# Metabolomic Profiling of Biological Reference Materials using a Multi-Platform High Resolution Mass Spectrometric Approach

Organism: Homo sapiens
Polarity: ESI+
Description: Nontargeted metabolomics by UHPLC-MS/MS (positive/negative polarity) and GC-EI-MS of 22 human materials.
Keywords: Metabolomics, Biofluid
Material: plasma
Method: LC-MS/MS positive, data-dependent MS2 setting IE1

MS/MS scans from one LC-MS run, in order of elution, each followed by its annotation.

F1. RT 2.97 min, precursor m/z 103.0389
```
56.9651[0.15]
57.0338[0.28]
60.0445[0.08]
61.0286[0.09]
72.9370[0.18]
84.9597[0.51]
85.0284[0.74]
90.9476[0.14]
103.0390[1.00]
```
Likely formula C4H6O3 ([M+H]+, ion C4H7O3+). Estimated probability 0.99.
Possible structures for C4H6O3 [M+H]+ (probability): Acetoacetic acid, CC(=O)CC(=O)O, p=0.09; O=C1CC(O)CO1, p=0.06; 3,4-dihydroxybut-3-en-2-one, CC(=O)C(O)=CO, p=0.05; none of these, p=0.80
Assigned peaks: 57.0338 = C3H5O+; 61.0286 = C2H5O2+; 85.0284 = C4H5O2+; 103.0390 = C4H7O3+ precursor

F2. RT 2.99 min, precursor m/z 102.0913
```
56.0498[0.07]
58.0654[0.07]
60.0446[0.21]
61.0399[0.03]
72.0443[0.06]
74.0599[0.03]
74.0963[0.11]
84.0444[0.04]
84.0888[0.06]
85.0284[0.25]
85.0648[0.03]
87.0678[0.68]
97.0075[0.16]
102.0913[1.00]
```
Composition C5H12NO+; not identified further. Estimated probability 1.00.
Assigned peaks: 56.0498 = C3H6N+; 58.0654 = C3H8N+; 60.0446 = C2H6NO+; 72.0443 = C3H6NO+; 74.0599 = C3H8NO+; 74.0963 = C4H12N+; 85.0648 = C5H9O+; 102.0913 = C5H12NO+ precursor

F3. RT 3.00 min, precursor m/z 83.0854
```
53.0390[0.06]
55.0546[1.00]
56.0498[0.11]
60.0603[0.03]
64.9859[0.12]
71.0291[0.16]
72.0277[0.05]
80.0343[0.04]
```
Composition C6H11+; not identified further. Estimated probability 1.00.
Possible structures for C6H12O [M+H-H2O]+ (probability): 3-Hexen-1-ol, CCC=CCCO, p=0.20; 1-hexen-3-ol, C=CC(O)CCC, p=0.08; Cyclohexanol, OC1CCCCC1, p=0.06; none of these, p=0.66
Assigned peaks: 53.0390 = C4H5+; 55.0546 = C4H7+

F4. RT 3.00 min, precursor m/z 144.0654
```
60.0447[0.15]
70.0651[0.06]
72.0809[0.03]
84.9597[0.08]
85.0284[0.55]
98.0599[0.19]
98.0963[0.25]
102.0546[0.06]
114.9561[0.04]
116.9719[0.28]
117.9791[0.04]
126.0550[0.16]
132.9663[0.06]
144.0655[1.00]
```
Composition C6H10NO3+; not identified further. Estimated probability 0.98.
Assigned peaks: 60.0447 = C2H6NO+; 70.0651 = C4H8N+; 72.0809 = C4H10N+; 85.0284 = C4H5O2+; 98.0599 = C5H8NO+; 102.0546 = C4H8NO2+; 126.0550 = C6H8NO2+; 144.0655 = C6H10NO3+ precursor

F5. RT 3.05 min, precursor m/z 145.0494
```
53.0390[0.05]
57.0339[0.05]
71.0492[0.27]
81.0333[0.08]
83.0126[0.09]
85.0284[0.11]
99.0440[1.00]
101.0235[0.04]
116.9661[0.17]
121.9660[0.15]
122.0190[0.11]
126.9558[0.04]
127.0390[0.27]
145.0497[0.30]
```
Composition C6H9O4+; not identified further. Estimated probability 1.00.
Assigned peaks: 53.0390 = C4H5+; 57.0339 = C3H5O+; 71.0492 = C4H7O+; 81.0333 = C5H5O+; 83.0126 = C4H3O2+; 85.0284 = C4H5O2+; 99.0440 = C5H7O2+; 127.0390 = C6H7O3+; 145.0497 = C6H9O4+ precursor

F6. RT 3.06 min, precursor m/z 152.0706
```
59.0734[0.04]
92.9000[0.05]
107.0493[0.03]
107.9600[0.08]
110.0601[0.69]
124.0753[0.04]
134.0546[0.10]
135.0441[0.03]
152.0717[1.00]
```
Composition C8H10NO2+; not identified further. Estimated probability 1.00.
Assigned peaks: 107.0493 = C7H7O+; 110.0601 = C6H8NO+; 124.0753 = C7H10NO+; 135.0441 = C8H7O2+; 152.0717 = C8H10NO2+ precursor

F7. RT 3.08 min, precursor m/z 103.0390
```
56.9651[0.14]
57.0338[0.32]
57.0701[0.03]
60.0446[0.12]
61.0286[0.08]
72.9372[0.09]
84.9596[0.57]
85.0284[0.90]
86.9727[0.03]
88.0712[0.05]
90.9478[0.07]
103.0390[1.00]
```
Likely formula C4H6O3 ([M+H]+, ion C4H7O3+). Estimated probability 0.99.
Possible structures for C4H6O3 [M+H]+ (probability): Acetoacetic acid, CC(=O)CC(=O)O, p=0.09; O=C1CC(O)CO1, p=0.06; 3,4-dihydroxybut-3-en-2-one, CC(=O)C(O)=CO, p=0.05; none of these, p=0.80
Assigned peaks: 57.0338 = C3H5O+; 61.0286 = C2H5O2+; 85.0284 = C4H5O2+; 103.0390 = C4H7O3+ precursor

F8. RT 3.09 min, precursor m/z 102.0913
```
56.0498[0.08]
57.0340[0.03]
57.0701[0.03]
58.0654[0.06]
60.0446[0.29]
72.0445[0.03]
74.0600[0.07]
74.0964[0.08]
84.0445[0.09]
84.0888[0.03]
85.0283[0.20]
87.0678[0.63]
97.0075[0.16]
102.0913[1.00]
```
Composition C5H12NO+; not identified further. Estimated probability 1.00.
Assigned peaks: 56.0498 = C3H6N+; 57.0340 = C3H5O+; 57.0701 = C4H9+; 58.0654 = C3H8N+; 60.0446 = C2H6NO+; 72.0445 = C3H6NO+; 74.0600 = C3H8NO+; 74.0964 = C4H12N+; 102.0913 = C5H12NO+ precursor

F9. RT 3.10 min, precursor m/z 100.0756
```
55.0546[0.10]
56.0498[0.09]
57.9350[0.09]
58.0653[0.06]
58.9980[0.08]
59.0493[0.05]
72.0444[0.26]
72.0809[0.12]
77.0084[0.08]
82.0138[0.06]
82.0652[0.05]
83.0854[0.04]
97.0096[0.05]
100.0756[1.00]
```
Composition C5H10NO+; not identified further. Estimated probability 1.00.
Assigned peaks: 55.0546 = C4H7+; 56.0498 = C3H6N+; 58.0653 = C3H8N+; 59.0493 = C3H7O+; 72.0444 = C3H6NO+; 72.0809 = C4H10N+; 82.0652 = C5H8N+; 100.0756 = C5H10NO+ precursor

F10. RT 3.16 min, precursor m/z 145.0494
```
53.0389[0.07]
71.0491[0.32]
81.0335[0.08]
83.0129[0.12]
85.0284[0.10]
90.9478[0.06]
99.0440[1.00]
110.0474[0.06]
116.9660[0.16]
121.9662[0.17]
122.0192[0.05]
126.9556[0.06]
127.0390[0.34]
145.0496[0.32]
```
Composition C6H9O4+; not identified further. Estimated probability 1.00.
Assigned peaks: 53.0389 = C4H5+; 71.0491 = C4H7O+; 81.0335 = C5H5O+; 83.0129 = C4H3O2+; 85.0284 = C4H5O2+; 99.0440 = C5H7O2+; 127.0390 = C6H7O3+; 145.0496 = C6H9O4+ precursor

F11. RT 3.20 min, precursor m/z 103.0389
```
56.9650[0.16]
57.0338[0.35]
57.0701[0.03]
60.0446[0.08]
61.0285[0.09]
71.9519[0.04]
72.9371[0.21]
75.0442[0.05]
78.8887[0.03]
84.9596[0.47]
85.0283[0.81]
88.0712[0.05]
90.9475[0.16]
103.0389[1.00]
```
Likely formula C4H6O3 ([M+H]+, ion C4H7O3+). Estimated probability 0.99.
Possible structures for C4H6O3 [M+H]+ (probability): Acetoacetic acid, CC(=O)CC(=O)O, p=0.09; O=C1CC(O)CO1, p=0.06; 3,4-dihydroxybut-3-en-2-one, CC(=O)C(O)=CO, p=0.05; none of these, p=0.80
Assigned peaks: 57.0338 = C3H5O+; 61.0285 = C2H5O2+; 75.0442 = C3H7O2+; 85.0283 = C4H5O2+; 103.0389 = C4H7O3+ precursor

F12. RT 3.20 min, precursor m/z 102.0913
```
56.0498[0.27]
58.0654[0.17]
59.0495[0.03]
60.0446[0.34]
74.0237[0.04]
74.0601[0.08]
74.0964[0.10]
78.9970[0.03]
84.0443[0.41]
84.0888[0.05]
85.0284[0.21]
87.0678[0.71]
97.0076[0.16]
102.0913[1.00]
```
Composition C5H12NO+; not identified further. Estimated probability 1.00.
Assigned peaks: 56.0498 = C3H6N+; 58.0654 = C3H8N+; 59.0495 = C3H7O+; 60.0446 = C2H6NO+; 74.0601 = C3H8NO+; 74.0964 = C4H12N+; 102.0913 = C5H12NO+ precursor

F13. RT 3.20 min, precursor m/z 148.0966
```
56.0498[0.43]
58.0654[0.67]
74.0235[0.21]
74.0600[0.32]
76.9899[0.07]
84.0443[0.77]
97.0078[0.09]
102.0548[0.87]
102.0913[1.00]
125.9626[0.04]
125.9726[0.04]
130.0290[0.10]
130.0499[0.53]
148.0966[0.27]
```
Level 3: related to the [M+H]+ ion of threonine, CC(O)C(N)C(=O)O, with +C2H4 (+28.0313 Da). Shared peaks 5, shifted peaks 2. That gives C6H13NO3 ([M+H]+). The scaffold is a hypothesis.
Assigned peaks: 56.0498 = C3H6N+; 58.0654 = C3H8N+; 74.0235 = C2H4NO2+; 74.0600 = C3H8NO+; 84.0443 = C4H6NO+; 102.0548 = C4H8NO2+; 102.0913 = C5H12NO+; 148.0966 = C6H14NO3+ precursor

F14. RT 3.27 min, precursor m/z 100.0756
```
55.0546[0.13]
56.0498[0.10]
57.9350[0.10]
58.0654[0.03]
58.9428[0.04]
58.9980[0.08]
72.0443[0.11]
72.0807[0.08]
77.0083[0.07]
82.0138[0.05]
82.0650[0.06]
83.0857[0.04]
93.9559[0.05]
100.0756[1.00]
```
Composition C5H10NO+; not identified further. Estimated probability 1.00.
Possible structures for C5H11NO2 [M+H-H2O]+ (probability): VALINE, CC(C)C(N)C(=O)O, p=0.05; 5-aminopentanoate, NCCCCC(=O)O, p=0.04; 2-amino-4-hydroxypentan-3-one, CC(N)C(=O)C(C)O, p=0.04; none of these, p=0.87
Assigned peaks: 55.0546 = C4H7+; 56.0498 = C3H6N+; 58.0654 = C3H8N+; 72.0443 = C3H6NO+; 72.0807 = C4H10N+; 82.0650 = C5H8N+; 100.0756 = C5H10NO+ precursor

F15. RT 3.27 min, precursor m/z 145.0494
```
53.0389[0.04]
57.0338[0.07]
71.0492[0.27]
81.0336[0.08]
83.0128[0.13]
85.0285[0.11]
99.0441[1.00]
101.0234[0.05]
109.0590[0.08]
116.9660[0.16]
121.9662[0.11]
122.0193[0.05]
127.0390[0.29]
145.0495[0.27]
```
Composition C6H9O4+; not identified further. Estimated probability 1.00.
Assigned peaks: 53.0389 = C4H5+; 57.0338 = C3H5O+; 71.0492 = C4H7O+; 81.0336 = C5H5O+; 83.0128 = C4H3O2+; 85.0285 = C4H5O2+; 99.0441 = C5H7O2+; 101.0234 = C4H5O3+; 127.0390 = C6H7O3+; 145.0495 = C6H9O4+ precursor

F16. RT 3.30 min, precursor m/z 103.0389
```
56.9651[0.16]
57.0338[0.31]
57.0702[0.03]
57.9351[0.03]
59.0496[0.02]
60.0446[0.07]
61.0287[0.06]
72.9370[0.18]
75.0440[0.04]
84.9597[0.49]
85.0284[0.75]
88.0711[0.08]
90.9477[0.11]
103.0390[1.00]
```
Likely formula C4H6O3 ([M+H]+, ion C4H7O3+). Estimated probability 0.98.
Possible structures for C4H6O3 [M+H]+ (probability): Acetoacetic acid, CC(=O)CC(=O)O, p=0.09; O=C1CC(O)CO1, p=0.06; 3,4-dihydroxybut-3-en-2-one, CC(=O)C(O)=CO, p=0.05; none of these, p=0.80
Assigned peaks: 57.0338 = C3H5O+; 61.0287 = C2H5O2+; 75.0440 = C3H7O2+; 85.0284 = C4H5O2+; 103.0390 = C4H7O3+ precursor

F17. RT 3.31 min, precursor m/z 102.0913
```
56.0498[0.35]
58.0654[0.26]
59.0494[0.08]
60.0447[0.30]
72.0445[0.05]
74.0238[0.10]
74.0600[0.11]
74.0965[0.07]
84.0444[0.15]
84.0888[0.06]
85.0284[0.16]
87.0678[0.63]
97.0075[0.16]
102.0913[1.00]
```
Composition C5H12NO+; not identified further. Possibly formed in the source. Estimated probability 1.00.
Assigned peaks: 56.0498 = C3H6N+; 58.0654 = C3H8N+; 59.0494 = C3H7O+; 60.0447 = C2H6NO+; 72.0445 = C3H6NO+; 74.0600 = C3H8NO+; 74.0965 = C4H12N+; 102.0913 = C5H12NO+ precursor

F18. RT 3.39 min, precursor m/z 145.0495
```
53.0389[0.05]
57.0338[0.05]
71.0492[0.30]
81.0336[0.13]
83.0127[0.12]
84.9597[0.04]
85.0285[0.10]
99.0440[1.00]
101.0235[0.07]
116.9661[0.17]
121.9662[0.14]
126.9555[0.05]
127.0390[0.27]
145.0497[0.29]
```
Composition C6H9O4+; not identified further. Estimated probability 1.00.
Assigned peaks: 53.0389 = C4H5+; 57.0338 = C3H5O+; 71.0492 = C4H7O+; 81.0336 = C5H5O+; 83.0127 = C4H3O2+; 85.0285 = C4H5O2+; 99.0440 = C5H7O2+; 101.0235 = C4H5O3+; 127.0390 = C6H7O3+; 145.0497 = C6H9O4+ precursor

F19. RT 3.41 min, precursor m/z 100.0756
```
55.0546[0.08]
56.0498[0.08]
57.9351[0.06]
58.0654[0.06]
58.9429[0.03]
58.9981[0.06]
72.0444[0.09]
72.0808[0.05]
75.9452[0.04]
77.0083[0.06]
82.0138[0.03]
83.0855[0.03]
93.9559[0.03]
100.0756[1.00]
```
Composition C5H10NO+; not identified further. Estimated probability 1.00.
Assigned peaks: 55.0546 = C4H7+; 56.0498 = C3H6N+; 58.0654 = C3H8N+; 72.0444 = C3H6NO+; 72.0808 = C4H10N+; 100.0756 = C5H10NO+ precursor

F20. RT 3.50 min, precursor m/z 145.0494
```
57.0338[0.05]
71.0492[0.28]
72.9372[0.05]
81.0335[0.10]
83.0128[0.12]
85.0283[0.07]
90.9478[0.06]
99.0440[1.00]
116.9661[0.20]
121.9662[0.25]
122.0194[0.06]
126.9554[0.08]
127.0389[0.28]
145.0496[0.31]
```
Composition C6H9O4+; not identified further. Estimated probability 1.00.
Assigned peaks: 57.0338 = C3H5O+; 71.0492 = C4H7O+; 81.0335 = C5H5O+; 83.0128 = C4H3O2+; 85.0283 = C4H5O2+; 99.0440 = C5H7O2+; 127.0389 = C6H7O3+; 145.0496 = C6H9O4+ precursor

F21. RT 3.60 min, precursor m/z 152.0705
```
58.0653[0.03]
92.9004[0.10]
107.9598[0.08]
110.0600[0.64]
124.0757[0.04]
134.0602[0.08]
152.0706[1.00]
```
Composition C8H10NO2+; not identified further. Estimated probability 1.00.
Assigned peaks: 110.0600 = C6H8NO+; 124.0757 = C7H10NO+; 134.0602 = C8H8NO+; 152.0706 = C8H10NO2+ precursor

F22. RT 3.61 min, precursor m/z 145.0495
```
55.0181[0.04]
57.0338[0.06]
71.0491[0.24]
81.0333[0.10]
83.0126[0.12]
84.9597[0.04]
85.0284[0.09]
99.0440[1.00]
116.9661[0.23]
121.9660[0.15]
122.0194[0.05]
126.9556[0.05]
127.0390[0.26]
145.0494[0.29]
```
Composition C6H9O4+; not identified further. Estimated probability 1.00.
Assigned peaks: 55.0181 = C3H3O+; 57.0338 = C3H5O+; 71.0491 = C4H7O+; 81.0333 = C5H5O+; 83.0126 = C4H3O2+; 85.0284 = C4H5O2+; 99.0440 = C5H7O2+; 127.0390 = C6H7O3+; 145.0494 = C6H9O4+ precursor

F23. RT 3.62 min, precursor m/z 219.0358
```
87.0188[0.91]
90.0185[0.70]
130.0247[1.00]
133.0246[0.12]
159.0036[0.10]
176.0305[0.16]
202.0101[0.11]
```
Likely formula C5H6N4O6 ([M+H]+, ion C5H7N4O6+). Class: Carboxylic acids and derivatives. Estimated probability 0.84.
Possible structures for C5H6N4O6 [M+H]+ (probability): NC(=O)NC(=O)NC(=O)NC(=O)C(=O)O (in silico), p=0.14; none of these, p=0.86
Assigned peaks: 87.0188 = C2H3N2O2+; 90.0185 = C2H4NO3+; 130.0247 = C3H4N3O3+; 133.0246 = C3H5N2O4+; 159.0036 = C4H3N2O5+; 176.0305 = C4H6N3O5+; 202.0101 = C5H4N3O6+

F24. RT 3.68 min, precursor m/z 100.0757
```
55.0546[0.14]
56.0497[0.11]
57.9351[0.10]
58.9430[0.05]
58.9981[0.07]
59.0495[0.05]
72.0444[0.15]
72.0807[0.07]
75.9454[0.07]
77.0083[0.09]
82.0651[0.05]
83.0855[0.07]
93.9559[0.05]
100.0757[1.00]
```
Composition C5H10NO+; not identified further. Estimated probability 1.00.
Assigned peaks: 55.0546 = C4H7+; 56.0497 = C3H6N+; 59.0495 = C3H7O+; 72.0444 = C3H6NO+; 72.0807 = C4H10N+; 82.0651 = C5H8N+; 100.0757 = C5H10NO+ precursor

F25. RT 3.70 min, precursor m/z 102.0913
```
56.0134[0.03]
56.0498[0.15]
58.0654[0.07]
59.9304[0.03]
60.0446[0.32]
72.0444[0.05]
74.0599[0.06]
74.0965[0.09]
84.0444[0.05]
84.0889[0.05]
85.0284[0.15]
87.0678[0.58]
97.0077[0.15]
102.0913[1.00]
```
Composition C5H12NO+; not identified further. Estimated probability 1.00.
Assigned peaks: 56.0498 = C3H6N+; 58.0654 = C3H8N+; 60.0446 = C2H6NO+; 72.0444 = C3H6NO+; 74.0599 = C3H8NO+; 74.0965 = C4H12N+; 102.0913 = C5H12NO+ precursor

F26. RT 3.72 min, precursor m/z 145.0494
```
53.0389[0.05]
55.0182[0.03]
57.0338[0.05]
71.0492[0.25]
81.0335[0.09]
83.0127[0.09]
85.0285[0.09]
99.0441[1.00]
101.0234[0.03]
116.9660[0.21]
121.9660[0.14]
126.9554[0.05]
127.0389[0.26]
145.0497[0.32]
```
Composition C6H9O4+; not identified further. Estimated probability 1.00.
Assigned peaks: 53.0389 = C4H5+; 57.0338 = C3H5O+; 71.0492 = C4H7O+; 81.0335 = C5H5O+; 83.0127 = C4H3O2+; 85.0285 = C4H5O2+; 99.0441 = C5H7O2+; 127.0389 = C6H7O3+; 145.0497 = C6H9O4+ precursor

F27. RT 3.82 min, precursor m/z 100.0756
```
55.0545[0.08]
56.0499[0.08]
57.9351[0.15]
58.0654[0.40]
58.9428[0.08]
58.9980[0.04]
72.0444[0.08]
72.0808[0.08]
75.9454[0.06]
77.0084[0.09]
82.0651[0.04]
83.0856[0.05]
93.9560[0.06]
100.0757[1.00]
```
Composition C5H10NO+; not identified further. Estimated probability 1.00.
Assigned peaks: 55.0545 = C4H7+; 56.0499 = C3H6N+; 58.0654 = C3H8N+; 72.0444 = C3H6NO+; 72.0808 = C4H10N+; 82.0651 = C5H8N+; 100.0757 = C5H10NO+ precursor

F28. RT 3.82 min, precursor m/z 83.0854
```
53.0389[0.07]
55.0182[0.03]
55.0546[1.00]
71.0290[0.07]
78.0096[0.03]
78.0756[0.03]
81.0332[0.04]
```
Composition C6H11+; not identified further. Estimated probability 1.00.
Assigned peaks: 53.0389 = C4H5+; 55.0546 = C4H7+

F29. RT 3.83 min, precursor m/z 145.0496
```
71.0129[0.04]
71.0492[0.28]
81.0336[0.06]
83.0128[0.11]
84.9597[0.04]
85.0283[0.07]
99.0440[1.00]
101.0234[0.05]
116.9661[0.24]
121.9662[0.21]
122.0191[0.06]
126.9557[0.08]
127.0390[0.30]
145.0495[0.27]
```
Composition C6H9O4+; not identified further. Estimated probability 1.00.
Assigned peaks: 71.0129 = C3H3O2+; 71.0492 = C4H7O+; 81.0336 = C5H5O+; 83.0128 = C4H3O2+; 85.0283 = C4H5O2+; 99.0440 = C5H7O2+; 101.0234 = C4H5O3+; 127.0390 = C6H7O3+; 145.0495 = C6H9O4+ precursor

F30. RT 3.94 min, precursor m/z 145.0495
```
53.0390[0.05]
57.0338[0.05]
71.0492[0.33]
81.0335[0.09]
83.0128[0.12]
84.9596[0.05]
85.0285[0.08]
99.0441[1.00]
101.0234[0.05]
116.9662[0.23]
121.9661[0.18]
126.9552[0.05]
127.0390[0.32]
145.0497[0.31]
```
Composition C6H9O4+; not identified further. Estimated probability 1.00.
Assigned peaks: 53.0390 = C4H5+; 57.0338 = C3H5O+; 71.0492 = C4H7O+; 81.0335 = C5H5O+; 83.0128 = C4H3O2+; 85.0285 = C4H5O2+; 99.0441 = C5H7O2+; 101.0234 = C4H5O3+; 127.0390 = C6H7O3+; 145.0497 = C6H9O4+ precursor

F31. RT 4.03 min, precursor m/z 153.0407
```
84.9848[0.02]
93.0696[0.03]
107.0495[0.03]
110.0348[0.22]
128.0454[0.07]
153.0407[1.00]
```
Likely formula C5H4N4O2 ([M+H]+, ion C5H5N4O2+). Estimated probability 0.98.
Possible structures for C5H4N4O2 [M+H]+ (probability): Oxypurinol, O=c1nc2[nH][nH]cc-2c(=O)[nH]1, p=0.36; 7,7a-dihydropyrazolo[3,4-d]pyrimidine-4,6-dione, O=C1NC(=O)C2=CN=NC2N1, p=0.03; none of these, p=0.61
Assigned peaks: 110.0348 = C4H4N3O+; 153.0407 = C5H5N4O2+ precursor

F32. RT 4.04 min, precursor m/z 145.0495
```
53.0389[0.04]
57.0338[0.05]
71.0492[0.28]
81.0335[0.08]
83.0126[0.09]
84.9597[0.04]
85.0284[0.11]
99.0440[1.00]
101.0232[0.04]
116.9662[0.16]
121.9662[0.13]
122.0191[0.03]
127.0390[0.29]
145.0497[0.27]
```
Composition C6H9O4+; not identified further. Estimated probability 1.00.
Assigned peaks: 53.0389 = C4H5+; 57.0338 = C3H5O+; 71.0492 = C4H7O+; 81.0335 = C5H5O+; 83.0126 = C4H3O2+; 85.0284 = C4H5O2+; 99.0440 = C5H7O2+; 127.0390 = C6H7O3+; 145.0497 = C6H9O4+ precursor

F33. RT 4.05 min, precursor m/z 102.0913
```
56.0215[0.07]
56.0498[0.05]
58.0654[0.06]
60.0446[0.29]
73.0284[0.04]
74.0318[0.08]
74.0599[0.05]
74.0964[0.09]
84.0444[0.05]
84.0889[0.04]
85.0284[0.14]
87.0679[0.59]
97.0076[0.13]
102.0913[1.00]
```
Composition C5H12NO+; not identified further. Estimated probability 1.00.
Assigned peaks: 56.0498 = C3H6N+; 58.0654 = C3H8N+; 60.0446 = C2H6NO+; 74.0599 = C3H8NO+; 74.0964 = C4H12N+; 102.0913 = C5H12NO+ precursor
